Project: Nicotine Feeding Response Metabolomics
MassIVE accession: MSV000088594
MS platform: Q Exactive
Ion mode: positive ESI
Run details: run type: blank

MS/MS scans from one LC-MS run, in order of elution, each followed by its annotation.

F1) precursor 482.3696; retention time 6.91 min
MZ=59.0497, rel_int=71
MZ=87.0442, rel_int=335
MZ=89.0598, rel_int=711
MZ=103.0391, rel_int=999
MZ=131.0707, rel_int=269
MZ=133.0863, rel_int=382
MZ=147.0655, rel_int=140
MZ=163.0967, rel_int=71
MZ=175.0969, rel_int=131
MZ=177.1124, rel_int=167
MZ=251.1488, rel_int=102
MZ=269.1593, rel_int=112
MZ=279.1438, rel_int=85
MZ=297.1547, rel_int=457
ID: C24H52NO8+; most likely C24H48O8 as [M+NH4]+. No structure assigned. Class: Carboxylic acids and derivatives. Estimated probability 0.98.
Fragment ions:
  m/z 59.0497 C3H7O+
  m/z 87.0442 C4H7O2+
  m/z 89.0598 C4H9O2+
  m/z 103.0391 C4H7O3+
  m/z 131.0707 C6H11O3+
  m/z 133.0863 C6H13O3+
  m/z 147.0655 C6H11O4+
  m/z 163.0967 C7H15O4+
  m/z 175.0969 C8H15O4+
  m/z 177.1124 C8H17O4+
  m/z 251.1488 C11H23O6+
  m/z 269.1593 C11H25O7+
  m/z 297.1547 C12H25O8+ loss of C12H27N

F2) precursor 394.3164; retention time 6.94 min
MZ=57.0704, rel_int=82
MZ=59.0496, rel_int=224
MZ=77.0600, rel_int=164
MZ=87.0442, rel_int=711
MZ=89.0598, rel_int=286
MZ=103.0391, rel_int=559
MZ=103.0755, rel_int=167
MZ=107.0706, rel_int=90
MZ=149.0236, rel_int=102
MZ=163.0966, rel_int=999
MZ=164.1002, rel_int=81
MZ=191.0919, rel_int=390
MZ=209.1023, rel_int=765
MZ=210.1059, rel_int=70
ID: C20H44NO6+; most likely C20H40O6 as [M+NH4]+. No structure assigned. Estimated probability 0.98.
Candidates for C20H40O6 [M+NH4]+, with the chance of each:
  CCCCCCCCCCCCOC(=O)COCCOCCOCCO (in silico), p=10%
  2-[2-[2-(2-dodecoxyethoxy)ethoxy]ethoxy]acetic acid, CCCCCCCCCCCCOCCOCCOCCOCC(=O)O, p=4%
  none of these, p=86%
Fragment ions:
  m/z 57.0704 C4H9+
  m/z 59.0496 C3H7O+
  m/z 77.0600 C3H9O2+
  m/z 87.0442 C4H7O2+
  m/z 89.0598 C4H9O2+
  m/z 103.0391 C4H7O3+
  m/z 103.0755 C5H11O2+
  m/z 107.0706 C4H11O3+
  m/z 163.0966 C7H15O4+
  m/z 191.0919 C8H15O5+
  m/z 209.1023 C8H17O6+ loss of C12H27N

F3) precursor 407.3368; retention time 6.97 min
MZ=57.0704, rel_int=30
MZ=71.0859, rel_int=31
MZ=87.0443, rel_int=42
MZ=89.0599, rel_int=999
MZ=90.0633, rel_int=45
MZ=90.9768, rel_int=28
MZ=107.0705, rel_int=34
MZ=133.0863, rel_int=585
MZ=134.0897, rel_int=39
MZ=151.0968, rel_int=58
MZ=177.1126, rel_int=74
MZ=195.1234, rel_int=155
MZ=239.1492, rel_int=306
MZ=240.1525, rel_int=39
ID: [M+H]+ of C22H46O6. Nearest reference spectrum Laureth-5, CCCCCCCCCCCCOCCOCCOCCOCCOCCO; the fit is partial, so an isomer is as likely. Branching and double-bond position are not determined by this spectrum. (Organooxygen compounds).
Fragment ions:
  m/z 57.0704 C4H9+
  m/z 71.0859 C5H11+
  m/z 151.0968 C6H15O4+
  m/z 195.1234 C8H19O5+
  m/z 239.1492 C10H23O6+ loss of C12H24

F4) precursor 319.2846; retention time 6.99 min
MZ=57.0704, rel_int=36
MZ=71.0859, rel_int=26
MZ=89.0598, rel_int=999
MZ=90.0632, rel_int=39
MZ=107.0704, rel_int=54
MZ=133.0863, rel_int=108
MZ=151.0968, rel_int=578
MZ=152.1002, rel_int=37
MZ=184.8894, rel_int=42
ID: [M+H]+ of Triethylene Glycol Monododecyl Ether (C18H38O4); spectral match. CCCCCCCCCCCCOCCOCCOCCO Chain, branch and double-bond positions are not determined.
Fragment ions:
  m/z 57.0704 C4H9+
  m/z 71.0859 C5H11+
  m/z 107.0704 C4H11O3+
  m/z 151.0968 C6H15O4+ loss of C12H24

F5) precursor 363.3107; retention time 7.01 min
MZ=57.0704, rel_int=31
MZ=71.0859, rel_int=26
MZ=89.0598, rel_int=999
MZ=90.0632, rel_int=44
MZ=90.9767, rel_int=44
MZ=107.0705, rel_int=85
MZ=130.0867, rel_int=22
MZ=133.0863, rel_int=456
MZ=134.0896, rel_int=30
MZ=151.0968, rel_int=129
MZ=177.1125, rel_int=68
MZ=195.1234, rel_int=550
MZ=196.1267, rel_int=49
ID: C20H43O5+; most likely C20H42O5 as [M+H]+. No structure assigned. Class: Organooxygen compounds. Estimated probability 0.98.
Candidates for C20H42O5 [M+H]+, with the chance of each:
  3,6,9,12-Tetraoxatetracosan-1-ol, CCCCCCCCCCCCOCCOCCOCCOCCO, p=30%
  2-[2-[2-[2-(3-methylundecoxy)ethoxy]ethoxy]ethoxy]ethanol, CCCCCCCCC(C)CCOCCOCCOCCOCCO, p=3%
  2-[2-[2-(2-dodecan-2-yloxyethoxy)ethoxy]ethoxy]ethanol, CCCCCCCCCCC(C)OCCOCCOCCOCCO, p=3%
  none of these, p=64%
Fragment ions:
  m/z 107.0705 C4H11O3+
  m/z 151.0968 C6H15O4+
  m/z 195.1234 C8H19O5+ loss of C12H24

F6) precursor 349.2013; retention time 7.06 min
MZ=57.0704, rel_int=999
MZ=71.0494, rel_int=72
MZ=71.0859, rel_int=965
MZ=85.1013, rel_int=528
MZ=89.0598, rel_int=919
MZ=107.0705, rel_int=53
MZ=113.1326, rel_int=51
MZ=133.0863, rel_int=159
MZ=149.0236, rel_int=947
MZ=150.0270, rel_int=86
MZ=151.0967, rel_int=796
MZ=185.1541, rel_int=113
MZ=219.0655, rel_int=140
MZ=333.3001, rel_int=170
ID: C20H29O5+; most likely C20H28O5 as [M+H]+. No structure assigned. Class: Benzene and substituted derivatives. Estimated probability 0.97.
Fragment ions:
  m/z 57.0704 C4H9+
  m/z 71.0494 C4H7O+
  m/z 71.0859 C5H11+
  m/z 85.1013 C6H13+
  m/z 107.0705 C4H11O3+
  m/z 113.1326 C8H17+
  m/z 149.0236 C8H5O3+
  m/z 151.0967 C6H15O4+ loss of C14H14O
  m/z 185.1541 C11H21O2+ loss of C9H8O3
  m/z 219.0655 C12H11O4+ loss of C8H18O

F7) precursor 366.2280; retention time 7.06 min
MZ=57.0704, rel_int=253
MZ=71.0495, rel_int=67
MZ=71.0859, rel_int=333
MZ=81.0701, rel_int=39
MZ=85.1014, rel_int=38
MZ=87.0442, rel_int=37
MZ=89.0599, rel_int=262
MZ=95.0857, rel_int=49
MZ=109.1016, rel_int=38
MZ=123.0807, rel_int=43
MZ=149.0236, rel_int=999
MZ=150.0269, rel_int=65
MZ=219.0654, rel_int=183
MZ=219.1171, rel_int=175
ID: C20H32NO5+; most likely C20H28O5 as [M+NH4]+. No structure assigned. Class: Benzene and substituted derivatives. Estimated probability 0.97.
Fragment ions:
  m/z 57.0704 C4H9+
  m/z 71.0495 C4H7O+
  m/z 71.0859 C5H11+
  m/z 95.0857 C7H11+
  m/z 123.0807 C8H11O+
  m/z 149.0236 C8H5O3+
  m/z 219.1171 C17H15+ loss of C3H17NO5

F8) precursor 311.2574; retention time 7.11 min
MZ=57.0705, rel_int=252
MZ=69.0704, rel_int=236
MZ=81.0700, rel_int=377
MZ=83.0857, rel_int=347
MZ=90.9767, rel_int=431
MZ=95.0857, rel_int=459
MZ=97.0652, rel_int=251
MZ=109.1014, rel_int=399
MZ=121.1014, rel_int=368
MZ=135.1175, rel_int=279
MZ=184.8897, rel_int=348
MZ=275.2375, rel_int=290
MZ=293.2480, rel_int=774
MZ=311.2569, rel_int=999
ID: Ion formula C19H35O3+; adduct and structure open. Estimated probability 1.00.
Fragment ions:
  m/z 57.0705 C4H9+
  m/z 69.0704 C5H9+
  m/z 81.0700 C6H9+
  m/z 83.0857 C6H11+
  m/z 95.0857 C7H11+
  m/z 97.0652 C6H9O+
  m/z 109.1014 C8H13+
  m/z 121.1014 C9H13+ loss of C10H22O3
  m/z 135.1175 C10H15+ loss of C9H20O3
  m/z 275.2375 C19H31O+ loss of 2 H2O
  m/z 293.2480 C19H33O2+ loss of H2O
  m/z 311.2569 C19H35O3+ (precursor)

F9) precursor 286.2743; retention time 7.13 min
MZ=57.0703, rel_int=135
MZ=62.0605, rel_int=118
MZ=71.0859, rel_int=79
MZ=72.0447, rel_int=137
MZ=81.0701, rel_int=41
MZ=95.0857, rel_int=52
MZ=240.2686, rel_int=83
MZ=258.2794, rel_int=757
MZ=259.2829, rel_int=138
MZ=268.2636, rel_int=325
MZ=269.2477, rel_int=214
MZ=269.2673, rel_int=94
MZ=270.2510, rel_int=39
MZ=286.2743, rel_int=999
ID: C17H36NO2+; most likely C17H35NO2 as [M+H]+. No structure assigned. Estimated probability 0.89.
Fragment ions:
  m/z 57.0703 C4H9+
  m/z 62.0605 C2H8NO+
  m/z 71.0859 C5H11+
  m/z 72.0447 C3H6NO+
  m/z 81.0701 C6H9+
  m/z 95.0857 C7H11+ loss of C10H25NO2
  m/z 240.2686 C16H34N+ loss of CH2O2
  m/z 258.2794 C16H36NO+ loss of CO
  m/z 268.2636 C17H34NO+ loss of H2O
  m/z 269.2477 C17H33O2+ loss of NH3
  m/z 286.2743 C17H36NO2+ (precursor)

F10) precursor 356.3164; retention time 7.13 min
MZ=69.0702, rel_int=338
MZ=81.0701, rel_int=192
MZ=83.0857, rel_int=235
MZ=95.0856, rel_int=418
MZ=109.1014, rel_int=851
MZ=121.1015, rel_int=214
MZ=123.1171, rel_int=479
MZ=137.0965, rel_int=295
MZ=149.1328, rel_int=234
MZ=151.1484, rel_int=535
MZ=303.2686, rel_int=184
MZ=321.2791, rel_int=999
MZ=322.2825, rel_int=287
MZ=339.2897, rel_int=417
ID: C21H42NO3+; most likely C21H38O3 as [M+NH4]+. No structure assigned. Estimated probability 0.97.
Fragment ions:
  m/z 69.0702 C5H9+
  m/z 81.0701 C6H9+
  m/z 83.0857 C6H11+
  m/z 95.0856 C7H11+
  m/z 109.1014 C8H13+
  m/z 121.1015 C9H13+
  m/z 123.1171 C9H15+
  m/z 137.0965 C9H13O+
  m/z 149.1328 C11H17+
  m/z 151.1484 C11H19+
  m/z 303.2686 C21H35O+ loss of 2 H2O + NH3
  m/z 321.2791 C21H37O2+ loss of H2O + NH3
  m/z 339.2897 C21H39O3+ loss of NH3

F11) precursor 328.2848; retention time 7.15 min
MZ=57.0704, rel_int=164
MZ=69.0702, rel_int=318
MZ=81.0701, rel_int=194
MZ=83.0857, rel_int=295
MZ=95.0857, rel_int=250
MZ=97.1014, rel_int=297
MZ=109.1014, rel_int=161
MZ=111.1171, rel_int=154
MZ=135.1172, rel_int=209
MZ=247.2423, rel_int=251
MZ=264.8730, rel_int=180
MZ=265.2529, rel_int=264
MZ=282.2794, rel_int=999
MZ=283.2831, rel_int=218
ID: Ion formula C19H38NO3+; adduct and structure open. Estimated probability 1.00.
Fragment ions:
  m/z 57.0704 C4H9+
  m/z 69.0702 C5H9+
  m/z 81.0701 C6H9+
  m/z 83.0857 C6H11+
  m/z 95.0857 C7H11+
  m/z 97.1014 C7H13+
  m/z 109.1014 C8H13+
  m/z 111.1171 C8H15+
  m/z 135.1172 C10H15+ loss of C9H23NO3
  m/z 247.2423 C18H31+ loss of CH7NO3
  m/z 265.2529 C18H33O+ loss of CH5NO2
  m/z 282.2794 C18H36NO+ loss of CH2O2

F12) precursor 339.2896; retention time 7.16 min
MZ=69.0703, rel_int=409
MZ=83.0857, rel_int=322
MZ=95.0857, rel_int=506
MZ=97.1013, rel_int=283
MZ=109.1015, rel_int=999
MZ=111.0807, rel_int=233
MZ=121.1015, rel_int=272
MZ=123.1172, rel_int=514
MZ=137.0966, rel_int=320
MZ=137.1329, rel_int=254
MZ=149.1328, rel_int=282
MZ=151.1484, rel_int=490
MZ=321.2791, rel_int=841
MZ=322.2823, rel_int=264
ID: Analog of FA 18:2; mass difference +58.0419, +C3H6O. (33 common, 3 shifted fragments) Likely C21H38O3, observed as [M+H]+. Treat the relationship as a lead only. May be an in-source fragment of F10.
Fragment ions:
  m/z 69.0703 C5H9+
  m/z 83.0857 C6H11+
  m/z 95.0857 C7H11+
  m/z 97.1013 C7H13+
  m/z 109.1015 C8H13+
  m/z 111.0807 C7H11O+
  m/z 121.1015 C9H13+
  m/z 123.1172 C9H15+
  m/z 137.0966 C9H13O+
  m/z 137.1329 C10H17+
  m/z 149.1328 C11H17+ loss of C10H22O3
  m/z 151.1484 C11H19+ loss of C10H20O3
  m/z 321.2791 C21H37O2+ loss of H2O

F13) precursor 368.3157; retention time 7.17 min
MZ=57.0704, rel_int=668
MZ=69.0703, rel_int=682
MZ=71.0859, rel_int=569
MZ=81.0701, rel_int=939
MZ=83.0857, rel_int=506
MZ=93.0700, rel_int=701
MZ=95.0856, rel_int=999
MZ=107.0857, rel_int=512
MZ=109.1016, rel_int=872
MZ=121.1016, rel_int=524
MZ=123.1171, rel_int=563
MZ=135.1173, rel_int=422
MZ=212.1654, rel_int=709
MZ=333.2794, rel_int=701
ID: Ion formula C22H42NO3+; adduct and structure open. Estimated probability 1.00.
Fragment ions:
  m/z 57.0704 C4H9+
  m/z 69.0703 C5H9+
  m/z 71.0859 C5H11+
  m/z 81.0701 C6H9+
  m/z 83.0857 C6H11+
  m/z 93.0700 C7H9+
  m/z 95.0856 C7H11+
  m/z 107.0857 C8H11+
  m/z 109.1016 C8H13+
  m/z 121.1016 C9H13+
  m/z 123.1171 C9H15+
  m/z 135.1173 C10H15+
  m/z 212.1654 C12H22NO2+ loss of C10H20O
  m/z 333.2794 C22H37O2+ loss of H2O + NH3

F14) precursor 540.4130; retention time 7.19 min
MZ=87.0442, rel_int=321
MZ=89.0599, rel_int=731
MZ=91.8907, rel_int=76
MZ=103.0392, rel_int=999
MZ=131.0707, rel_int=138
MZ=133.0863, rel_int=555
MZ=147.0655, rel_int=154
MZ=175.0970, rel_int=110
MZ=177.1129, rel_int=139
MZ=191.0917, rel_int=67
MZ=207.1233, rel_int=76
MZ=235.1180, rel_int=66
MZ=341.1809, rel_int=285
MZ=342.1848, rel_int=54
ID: C27H58NO9+; most likely C27H54O9 as [M+NH4]+. No structure assigned. Class: Carboxylic acids and derivatives. Estimated probability 0.95.
Candidates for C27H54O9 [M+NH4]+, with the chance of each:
  CCCCCCCCCCCCCOCCOCCOCCOCCOCCOCCOCC(=O)O, p=13%
  none of these, p=87%
Fragment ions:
  m/z 87.0442 C4H7O2+
  m/z 89.0599 C4H9O2+
  m/z 103.0392 C4H7O3+
  m/z 131.0707 C6H11O3+
  m/z 133.0863 C6H13O3+
  m/z 147.0655 C6H11O4+
  m/z 175.0970 C8H15O4+
  m/z 177.1129 C8H17O4+
  m/z 191.0917 C8H15O5+
  m/z 207.1233 C9H19O5+
  m/z 235.1180 C10H19O6+
  m/z 341.1809 C14H29O9+ loss of C13H29N

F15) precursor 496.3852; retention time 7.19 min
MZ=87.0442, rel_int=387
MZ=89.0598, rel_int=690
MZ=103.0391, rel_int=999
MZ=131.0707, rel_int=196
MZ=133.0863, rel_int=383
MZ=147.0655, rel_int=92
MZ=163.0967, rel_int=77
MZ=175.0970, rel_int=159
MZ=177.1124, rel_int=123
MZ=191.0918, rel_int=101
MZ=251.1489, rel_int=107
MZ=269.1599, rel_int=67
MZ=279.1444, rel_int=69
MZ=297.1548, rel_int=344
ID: C25H54NO8+; most likely C25H50O8 as [M+NH4]+. No structure assigned. Class: Carboxylic acids and derivatives. Estimated probability 0.94.
Candidates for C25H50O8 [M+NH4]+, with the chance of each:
  CCCCCCCCCCCCCOCCOCCOCCOCCOCCOCC(=O)O, p=7%
  CCCCCCCCCCCCCOC(=O)COCCOCCOCCOCCOCCO (in silico), p=3%
  none of these, p=90%
Fragment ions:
  m/z 87.0442 C4H7O2+
  m/z 89.0598 C4H9O2+
  m/z 103.0391 C4H7O3+
  m/z 131.0707 C6H11O3+
  m/z 133.0863 C6H13O3+
  m/z 147.0655 C6H11O4+
  m/z 163.0967 C7H15O4+
  m/z 175.0970 C8H15O4+
  m/z 177.1124 C8H17O4+
  m/z 191.0918 C8H15O5+
  m/z 251.1489 C11H23O6+
  m/z 269.1599 C11H25O7+
  m/z 297.1548 C12H25O8+ loss of C13H29N

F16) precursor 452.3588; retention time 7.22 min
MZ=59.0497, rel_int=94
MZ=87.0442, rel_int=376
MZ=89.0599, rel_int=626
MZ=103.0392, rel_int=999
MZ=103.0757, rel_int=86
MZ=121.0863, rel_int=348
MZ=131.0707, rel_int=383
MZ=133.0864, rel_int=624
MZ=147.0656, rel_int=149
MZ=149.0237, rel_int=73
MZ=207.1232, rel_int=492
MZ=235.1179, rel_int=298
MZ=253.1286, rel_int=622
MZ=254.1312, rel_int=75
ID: C23H50NO7+; most likely C23H46O7 as [M+NH4]+. No structure assigned. Class: Carboxylic acids and derivatives. Estimated probability 0.93.
Fragment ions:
  m/z 59.0497 C3H7O+
  m/z 87.0442 C4H7O2+
  m/z 89.0599 C4H9O2+
  m/z 103.0392 C4H7O3+
  m/z 103.0757 C5H11O2+
  m/z 121.0863 C5H13O3+
  m/z 131.0707 C6H11O3+
  m/z 133.0864 C6H13O3+
  m/z 147.0656 C6H11O4+
  m/z 207.1232 C9H19O5+
  m/z 235.1179 C10H19O6+
  m/z 253.1286 C10H21O7+ loss of C13H29N

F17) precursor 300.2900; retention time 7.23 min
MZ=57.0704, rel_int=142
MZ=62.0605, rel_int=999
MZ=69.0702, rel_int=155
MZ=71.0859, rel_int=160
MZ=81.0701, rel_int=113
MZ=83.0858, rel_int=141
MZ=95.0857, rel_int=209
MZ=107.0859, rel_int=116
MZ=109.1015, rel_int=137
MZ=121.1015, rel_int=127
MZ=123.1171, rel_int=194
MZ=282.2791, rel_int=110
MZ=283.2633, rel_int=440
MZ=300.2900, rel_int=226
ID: Level 3: NAE 16:0 | C18H37NO2 | [M+H]+. Branching and the place of the chain on the backbone are not determined.
Fragment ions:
  m/z 57.0704 C4H9+
  m/z 62.0605 C2H8NO+
  m/z 69.0702 C5H9+
  m/z 71.0859 C5H11+
  m/z 81.0701 C6H9+
  m/z 83.0858 C6H11+
  m/z 95.0857 C7H11+
  m/z 107.0859 C8H11+ loss of C10H27NO2
  m/z 109.1015 C8H13+ loss of C10H25NO2
  m/z 121.1015 C9H13+ loss of C9H25NO2
  m/z 123.1171 C9H15+ loss of C9H23NO2
  m/z 282.2791 C18H36NO+ loss of H2O
  m/z 283.2633 C18H35O2+ loss of NH3
  m/z 300.2900 C18H38NO2+ (precursor)

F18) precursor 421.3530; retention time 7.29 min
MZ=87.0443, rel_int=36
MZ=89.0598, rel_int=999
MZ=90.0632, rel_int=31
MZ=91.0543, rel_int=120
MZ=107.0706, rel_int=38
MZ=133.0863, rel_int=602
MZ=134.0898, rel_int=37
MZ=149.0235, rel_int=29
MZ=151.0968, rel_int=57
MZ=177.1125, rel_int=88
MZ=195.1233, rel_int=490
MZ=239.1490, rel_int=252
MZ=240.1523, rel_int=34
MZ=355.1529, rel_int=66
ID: C23H49O6+; most likely C23H48O6 as [M+H]+. No structure assigned. Class: Organooxygen compounds. Estimated probability 0.96.
Candidates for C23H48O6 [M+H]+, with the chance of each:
  2-[2-[2-[2-(2-tridecoxyethoxy)ethoxy]ethoxy]ethoxy]ethanol, CCCCCCCCCCCCCOCCOCCOCCOCCOCCO, p=16%
  CCCCCCCCCCCC(C)OCCOCCOCCOCCOCCO (in silico), p=8%
  none of these, p=76%
Fragment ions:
  m/z 91.0543 C7H7+
  m/z 151.0968 C6H15O4+
  m/z 195.1233 C8H19O5+
  m/z 239.1490 C10H23O6+ loss of C13H26

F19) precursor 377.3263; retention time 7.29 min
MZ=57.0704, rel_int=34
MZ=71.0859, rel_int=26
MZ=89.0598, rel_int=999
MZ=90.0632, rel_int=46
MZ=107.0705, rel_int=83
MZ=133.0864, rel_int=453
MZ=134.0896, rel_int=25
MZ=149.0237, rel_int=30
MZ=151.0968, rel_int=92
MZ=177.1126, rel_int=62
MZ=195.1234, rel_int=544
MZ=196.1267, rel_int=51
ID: C21H45O5+; most likely C21H44O5 as [M+H]+. No structure assigned. Class: Organooxygen compounds. Estimated probability 0.98.
Candidates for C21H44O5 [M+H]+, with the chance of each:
  2-[2-[2-(2-tridecoxyethoxy)ethoxy]ethoxy]ethanol, CCCCCCCCCCCCCOCCOCCOCCOCCO, p=43%
  2-[2-[2-[2-(11-methyldodecoxy)ethoxy]ethoxy]ethoxy]ethanol, CC(C)CCCCCCCCCCOCCOCCOCCOCCO, p=5%
  none of these, p=52%
Fragment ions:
  m/z 107.0705 C4H11O3+
  m/z 151.0968 C6H15O4+
  m/z 195.1234 C8H19O5+ loss of C13H26

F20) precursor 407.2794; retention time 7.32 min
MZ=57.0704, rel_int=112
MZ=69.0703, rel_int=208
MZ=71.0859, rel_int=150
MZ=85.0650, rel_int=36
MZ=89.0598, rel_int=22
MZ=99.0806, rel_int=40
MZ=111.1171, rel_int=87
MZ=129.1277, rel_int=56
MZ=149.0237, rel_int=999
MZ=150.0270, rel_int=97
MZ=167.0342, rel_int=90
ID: Ion formula C24H39O5+; adduct and structure open. Class: Benzene and substituted derivatives. Estimated probability 0.99.
Fragment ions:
  m/z 57.0704 C4H9+
  m/z 69.0703 C5H9+
  m/z 71.0859 C5H11+
  m/z 99.0806 C6H11O+
  m/z 111.1171 C8H15+
  m/z 129.1277 C8H17O+
  m/z 149.0237 C8H5O3+
  m/z 167.0342 C8H7O4+

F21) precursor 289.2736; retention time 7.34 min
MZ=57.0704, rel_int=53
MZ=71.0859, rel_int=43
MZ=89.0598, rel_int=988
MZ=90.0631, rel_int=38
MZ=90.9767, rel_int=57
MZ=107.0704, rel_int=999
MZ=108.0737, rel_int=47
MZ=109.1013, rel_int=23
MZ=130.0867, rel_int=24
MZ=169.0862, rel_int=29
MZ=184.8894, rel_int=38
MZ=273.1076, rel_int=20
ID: C17H37O3+; most likely C17H36O3 as [M+H]+. No structure assigned. Estimated probability 0.96.
Candidates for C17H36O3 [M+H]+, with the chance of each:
  2-(2-tridecoxyethoxy)ethanol, CCCCCCCCCCCCCOCCOCCO, p=41%
  2-[2-(11-methyldodecoxy)ethoxy]ethanol, CC(C)CCCCCCCCCCOCCOCCO, p=4%
  none of these, p=55%
Fragment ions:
  m/z 57.0704 C4H9+
  m/z 71.0859 C5H11+
  m/z 107.0704 C4H11O3+ loss of C13H26

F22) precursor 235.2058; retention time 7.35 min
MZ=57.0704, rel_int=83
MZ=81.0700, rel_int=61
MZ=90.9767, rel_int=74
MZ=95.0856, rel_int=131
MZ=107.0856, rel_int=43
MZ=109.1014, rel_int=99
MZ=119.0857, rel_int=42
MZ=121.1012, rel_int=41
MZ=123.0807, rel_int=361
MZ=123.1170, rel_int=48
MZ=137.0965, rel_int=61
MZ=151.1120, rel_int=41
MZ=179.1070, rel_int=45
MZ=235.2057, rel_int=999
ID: Ion formula C16H27O+; adduct and structure open. Estimated probability 0.99.
Fragment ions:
  m/z 57.0704 C4H9+ loss of C12H18O
  m/z 81.0700 C6H9+ loss of C10H18O
  m/z 95.0856 C7H11+ loss of C9H16O
  m/z 107.0856 C8H11+ loss of C8H16O
  m/z 109.1014 C8H13+ loss of C8H14O
  m/z 119.0857 C9H11+ loss of C7H16O
  m/z 121.1012 C9H13+ loss of C7H14O
  m/z 123.0807 C8H11O+ loss of C8H16
  m/z 123.1170 C9H15+ loss of C7H12O
  m/z 137.0965 C9H13O+ loss of C7H14
  m/z 151.1120 C10H15O+ loss of C6H12
  m/z 235.2057 C16H27O+ (precursor)

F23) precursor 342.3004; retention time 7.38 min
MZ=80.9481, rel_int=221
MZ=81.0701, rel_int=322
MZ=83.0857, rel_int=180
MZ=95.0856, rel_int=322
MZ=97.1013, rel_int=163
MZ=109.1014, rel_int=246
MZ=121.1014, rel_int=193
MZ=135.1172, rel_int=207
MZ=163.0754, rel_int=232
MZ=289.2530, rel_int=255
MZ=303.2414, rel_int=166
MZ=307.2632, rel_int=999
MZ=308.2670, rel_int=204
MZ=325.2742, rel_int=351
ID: C20H40NO3+; most likely C20H36O3 as [M+NH4]+. No structure assigned. Estimated probability 0.97.
Fragment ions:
  m/z 81.0701 C6H9+
  m/z 83.0857 C6H11+
  m/z 95.0856 C7H11+
  m/z 97.1013 C7H13+
  m/z 109.1014 C8H13+
  m/z 121.1014 C9H13+
  m/z 135.1172 C10H15+
  m/z 289.2530 C20H33O+ loss of 2 H2O + NH3
  m/z 307.2632 C20H35O2+ loss of H2O + NH3
  m/z 325.2742 C20H37O3+ loss of NH3

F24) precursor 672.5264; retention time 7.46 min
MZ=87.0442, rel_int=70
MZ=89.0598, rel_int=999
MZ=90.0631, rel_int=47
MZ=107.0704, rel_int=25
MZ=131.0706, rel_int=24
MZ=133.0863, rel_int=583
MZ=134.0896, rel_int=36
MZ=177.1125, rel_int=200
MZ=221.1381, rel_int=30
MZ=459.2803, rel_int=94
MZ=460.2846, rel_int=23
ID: C34H74NO11+; most likely C34H70O11 as [M+NH4]+. No structure assigned. Class: Organooxygen compounds. Estimated probability 0.92.
Candidates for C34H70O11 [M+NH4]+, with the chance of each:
  CCCCCCCCCCCCCCOCCOCCOCCOCCOCCOCCOCCOCCOCCOCCO, p=28%
  CCCCCCCCCCCCC(C)OCCOCCOCCOCCOCCOCCOCCOCCOCCOCCO (in silico), p=5%
  none of these, p=67%
Fragment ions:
  m/z 87.0442 C4H7O2+
  m/z 89.0598 C4H9O2+
  m/z 133.0863 C6H13O3+
  m/z 177.1125 C8H17O4+
  m/z 459.2803 C20H43O11+

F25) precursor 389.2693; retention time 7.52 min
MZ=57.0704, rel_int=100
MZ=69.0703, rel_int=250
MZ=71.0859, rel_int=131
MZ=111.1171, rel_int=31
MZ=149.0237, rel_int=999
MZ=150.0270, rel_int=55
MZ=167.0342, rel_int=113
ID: Ion formula C24H37O4+; adduct and structure open. Class: Benzene and substituted derivatives. Estimated probability 1.00.
Fragment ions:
  m/z 57.0704 C4H9+
  m/z 69.0703 C5H9+
  m/z 71.0859 C5H11+
  m/z 149.0237 C8H5O3+
  m/z 167.0342 C8H7O4+

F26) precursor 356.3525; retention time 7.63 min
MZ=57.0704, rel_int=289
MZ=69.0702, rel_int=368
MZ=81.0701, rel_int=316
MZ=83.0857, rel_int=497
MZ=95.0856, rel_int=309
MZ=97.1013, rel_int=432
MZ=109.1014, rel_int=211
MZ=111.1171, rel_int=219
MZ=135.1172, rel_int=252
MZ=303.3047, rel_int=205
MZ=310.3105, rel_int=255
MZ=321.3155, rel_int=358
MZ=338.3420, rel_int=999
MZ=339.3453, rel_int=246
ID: C22H46NO2+; most likely C22H45NO2 as [M+H]+. No structure assigned. Class: Fatty Acyls. Estimated probability 0.92.
Fragment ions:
  m/z 57.0704 C4H9+
  m/z 69.0702 C5H9+
  m/z 81.0701 C6H9+
  m/z 83.0857 C6H11+
  m/z 95.0856 C7H11+
  m/z 97.1013 C7H13+
  m/z 109.1014 C8H13+
  m/z 111.1171 C8H15+
  m/z 135.1172 C10H15+
  m/z 303.3047 C22H39+ loss of 2 H2O + NH3
  m/z 310.3105 C20H40NO+ loss of C2H6O
  m/z 321.3155 C22H41O+ loss of H2O + NH3
  m/z 338.3420 C22H44NO+ loss of H2O

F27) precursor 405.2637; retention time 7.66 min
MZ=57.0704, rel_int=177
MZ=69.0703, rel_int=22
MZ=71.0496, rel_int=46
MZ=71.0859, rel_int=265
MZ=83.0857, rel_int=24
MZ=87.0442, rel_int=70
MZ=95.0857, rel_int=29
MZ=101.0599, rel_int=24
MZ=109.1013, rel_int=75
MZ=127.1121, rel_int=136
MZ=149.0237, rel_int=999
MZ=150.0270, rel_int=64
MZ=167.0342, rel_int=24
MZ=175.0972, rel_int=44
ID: Ion formula C24H37O5+; adduct and structure open. Class: Benzene and substituted derivatives. Estimated probability 0.93.
Fragment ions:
  m/z 57.0704 C4H9+
  m/z 71.0496 C4H7O+
  m/z 71.0859 C5H11+
  m/z 87.0442 C4H7O2+
  m/z 109.1013 C8H13+
  m/z 127.1121 C8H15O+
  m/z 149.0237 C8H5O3+
  m/z 175.0972 C8H15O4+

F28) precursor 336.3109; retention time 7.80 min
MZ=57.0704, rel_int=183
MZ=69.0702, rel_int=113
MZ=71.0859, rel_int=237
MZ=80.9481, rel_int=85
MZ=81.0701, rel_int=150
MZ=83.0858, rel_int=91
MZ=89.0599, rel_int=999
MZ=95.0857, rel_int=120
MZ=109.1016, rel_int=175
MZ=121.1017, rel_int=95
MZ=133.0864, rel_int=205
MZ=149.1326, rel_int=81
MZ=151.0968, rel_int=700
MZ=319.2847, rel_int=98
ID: [M+NH4]+ of C18H38O4: Triethylene Glycol Monododecyl Ether, CCCCCCCCCCCCOCCOCCOCCO, or an isomer much like it. Class: Organooxygen compounds. Estimated probability 0.93.
Candidates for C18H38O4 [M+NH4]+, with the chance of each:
  Triethylene Glycol Monododecyl Ether, CCCCCCCCCCCCOCCOCCOCCO, p=38%
  2-[2-[2-(10-methylundecoxy)ethoxy]ethoxy]ethanol, CC(C)CCCCCCCCCOCCOCCOCCO, p=3%
  none of these, p=59%
Fragment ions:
  m/z 57.0704 C4H9+
  m/z 69.0702 C5H9+
  m/z 71.0859 C5H11+
  m/z 81.0701 C6H9+
  m/z 83.0858 C6H11+
  m/z 95.0857 C7H11+
  m/z 109.1016 C8H13+
  m/z 121.1017 C9H13+
  m/z 149.1326 C11H17+ loss of C7H25NO4
  m/z 151.0968 C6H15O4+ loss of C12H27N
  m/z 319.2847 C18H39O4+ loss of NH3

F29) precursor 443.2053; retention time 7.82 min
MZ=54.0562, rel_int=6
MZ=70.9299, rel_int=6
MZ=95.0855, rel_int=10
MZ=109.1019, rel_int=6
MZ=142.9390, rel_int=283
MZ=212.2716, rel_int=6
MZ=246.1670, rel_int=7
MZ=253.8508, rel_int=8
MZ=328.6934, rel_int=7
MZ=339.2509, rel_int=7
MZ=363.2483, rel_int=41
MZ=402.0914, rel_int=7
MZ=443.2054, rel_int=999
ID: No annotation.

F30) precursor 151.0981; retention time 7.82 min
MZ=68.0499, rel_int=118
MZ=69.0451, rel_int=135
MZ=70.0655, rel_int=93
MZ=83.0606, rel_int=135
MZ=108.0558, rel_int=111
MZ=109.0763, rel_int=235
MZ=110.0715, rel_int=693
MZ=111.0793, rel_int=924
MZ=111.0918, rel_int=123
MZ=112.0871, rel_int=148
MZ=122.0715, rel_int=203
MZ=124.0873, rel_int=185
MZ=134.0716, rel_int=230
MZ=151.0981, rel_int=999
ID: Ion formula C7H11N4+; adduct and structure open. Estimated probability 0.99.
Fragment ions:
  m/z 68.0499 C4H6N+ loss of C3H5N3
  m/z 69.0451 C3H5N2+ loss of C4H6N2
  m/z 70.0655 C4H8N+ loss of C3H3N3
  m/z 83.0606 C4H7N2+ loss of C3H4N2
  m/z 108.0558 C5H6N3+ loss of C2H5N
  m/z 109.0763 C6H9N2+ loss of CH2N2
  m/z 110.0715 C5H8N3+ loss of C2H3N
  m/z 111.0918 C6H11N2+ loss of CN2
  m/z 112.0871 C5H10N3+ loss of C2HN
  m/z 122.0715 C6H8N3+ loss of CH3N
  m/z 124.0873 C6H10N3+ loss of HCN
  m/z 134.0716 C7H8N3+ loss of NH3
  m/z 151.0981 C7H11N4+ (precursor)

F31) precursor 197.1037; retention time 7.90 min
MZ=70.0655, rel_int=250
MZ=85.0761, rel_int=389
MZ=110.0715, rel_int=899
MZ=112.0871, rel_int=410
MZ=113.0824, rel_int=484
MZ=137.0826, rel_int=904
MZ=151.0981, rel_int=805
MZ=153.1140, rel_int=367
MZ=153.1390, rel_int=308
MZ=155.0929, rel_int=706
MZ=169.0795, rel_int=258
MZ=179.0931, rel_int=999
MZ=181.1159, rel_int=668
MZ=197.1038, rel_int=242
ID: Tentative composition C8H13N4O2+. Estimated probability 0.72.
Fragment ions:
  m/z 70.0655 C4H8N+ loss of C4H5N3O2
  m/z 85.0761 C4H9N2+ loss of C4H4N2O2
  m/z 110.0715 C5H8N3+ loss of C3H5NO2
  m/z 112.0871 C5H10N3+ loss of C3H3NO2
  m/z 113.0824 C4H9N4+ loss of C4H4O2
  m/z 137.0826 C6H9N4+ loss of C2H4O2
  m/z 151.0981 C7H11N4+ loss of CH2O2
  m/z 153.1140 C7H13N4+ loss of CO2
  m/z 155.0929 C6H11N4O+ loss of C2H2O
  m/z 179.0931 C8H11N4O+ loss of H2O
  m/z 197.1038 C8H13N4O2+ (precursor)

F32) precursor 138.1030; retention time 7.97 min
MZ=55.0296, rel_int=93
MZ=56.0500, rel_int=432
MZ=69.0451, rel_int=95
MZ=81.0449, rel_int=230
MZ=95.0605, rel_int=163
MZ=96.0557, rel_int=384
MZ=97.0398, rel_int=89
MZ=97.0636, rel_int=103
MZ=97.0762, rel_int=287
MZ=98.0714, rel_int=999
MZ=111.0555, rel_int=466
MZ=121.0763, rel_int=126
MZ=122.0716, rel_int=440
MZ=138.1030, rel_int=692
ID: Ion formula C7H12N3+; adduct and structure open. Estimated probability 0.96.
Fragment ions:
  m/z 55.0296 C2H3N2+ loss of C5H9N
  m/z 56.0500 C3H6N+ loss of C4H6N2
  m/z 69.0451 C3H5N2+ loss of C4H7N
  m/z 81.0449 C4H5N2+ loss of C3H7N
  m/z 95.0605 C5H7N2+ loss of C2H5N
  m/z 96.0557 C4H6N3+ loss of C3H6
  m/z 97.0762 C5H9N2+ loss of C2H3N
  m/z 98.0714 C4H8N3+ loss of C3H4
  m/z 121.0763 C7H9N2+ loss of NH3
  m/z 122.0716 C6H8N3+ loss of CH4
  m/z 138.1030 C7H12N3+ (precursor)

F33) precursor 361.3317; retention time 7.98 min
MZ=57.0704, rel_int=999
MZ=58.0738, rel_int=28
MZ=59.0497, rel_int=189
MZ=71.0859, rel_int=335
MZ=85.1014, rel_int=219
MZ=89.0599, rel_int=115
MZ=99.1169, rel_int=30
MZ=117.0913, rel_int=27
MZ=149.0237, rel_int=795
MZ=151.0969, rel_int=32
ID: C21H45O4+; most likely C21H44O4 as [M+H]+. No structure assigned. Class: Organooxygen compounds. Estimated probability 0.93.
Candidates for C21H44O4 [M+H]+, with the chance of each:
  1-[1-(1-dodecoxypropan-2-yloxy)propan-2-yloxy]propan-2-ol, CCCCCCCCCCCCOCC(C)OCC(C)OCC(C)O, p=52%
  2-[2-(2-dodecoxypropoxy)propoxy]propan-1-ol, CCCCCCCCCCCCOC(C)COC(C)COC(C)CO, p=8%
  none of these, p=40%
Fragment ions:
  m/z 57.0704 C4H9+
  m/z 59.0497 C3H7O+
  m/z 71.0859 C5H11+
  m/z 85.1014 C6H13+
